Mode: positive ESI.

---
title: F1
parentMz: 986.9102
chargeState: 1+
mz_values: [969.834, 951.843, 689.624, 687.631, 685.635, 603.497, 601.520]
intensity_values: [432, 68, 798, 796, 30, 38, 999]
assignment: [null, null, null, "C45H83O4+", null, null, "C39H69O4+"]
Result: Ion formula probably C63H120NO6+. RT = 30.1 min

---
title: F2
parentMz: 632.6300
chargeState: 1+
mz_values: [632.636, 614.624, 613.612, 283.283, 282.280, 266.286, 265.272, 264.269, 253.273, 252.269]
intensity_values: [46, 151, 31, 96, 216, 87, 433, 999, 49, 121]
assignment: ["C42H82NO2+ (precursor)", "C42H80NO+ loss of H2O", null, null, "C18H36NO+", null, null, "C18H34N+", null, "C17H34N+"]
Result: Composition C42H82NO2+; not identified further. RT = 24.5 min

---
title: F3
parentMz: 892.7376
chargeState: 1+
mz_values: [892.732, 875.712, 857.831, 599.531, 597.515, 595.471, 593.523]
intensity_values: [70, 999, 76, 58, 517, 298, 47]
assignment: ["C57H98NO6+ (precursor)", "C57H95O6+ loss of NH3", null, null, null, "C39H63O4+", null]
Result: Ion C57H98NO6+, likely [M+NH4]+ of C57H94O6; structure open. RT = 26.0 min

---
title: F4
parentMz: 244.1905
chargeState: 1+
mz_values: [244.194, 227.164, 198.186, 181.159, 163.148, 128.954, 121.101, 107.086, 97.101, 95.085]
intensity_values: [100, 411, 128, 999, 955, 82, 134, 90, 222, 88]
assignment: ["C13H26NO3+ (precursor)", "C13H23O3+ loss of NH3", "C12H24NO+ loss of CH2O2", "C12H21O+ loss of CH5NO2", "C12H19+ loss of CH7NO3", null, "C9H13+", "C8H11+", "C7H13+", "C7H11+"]
Result: Composition C13H26NO3+; not identified further. RT = 10.4 min

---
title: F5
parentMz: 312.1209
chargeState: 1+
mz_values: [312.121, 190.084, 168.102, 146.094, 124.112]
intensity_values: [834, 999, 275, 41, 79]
assignment: ["C16H19NNaO4+ (precursor)", "C9H13NNaO2+", "C9H14NO2+ (*C1CC2CCC(C1C(=O)O)N2C)", "C8H13NNa+", "C8H14N+"]
Result: C16H19NO4, seen as [M+Na]+; assigned to Benzoylecgonine, CN1C2CCC1C(C(=O)O)C(OC(=O)c1ccccc1)C2. Class: Benzene and substituted derivatives. RT = 2.7 min.
Candidates for C16H19NO4 [M+Na]+, with the chance of each: Benzoylecgonine, CN1C2CCC1C(C(=O)O)C(OC(=O)c1ccccc1)C2: 0.93; other: 0.07

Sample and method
Instrument: LTQ Velos ETD
This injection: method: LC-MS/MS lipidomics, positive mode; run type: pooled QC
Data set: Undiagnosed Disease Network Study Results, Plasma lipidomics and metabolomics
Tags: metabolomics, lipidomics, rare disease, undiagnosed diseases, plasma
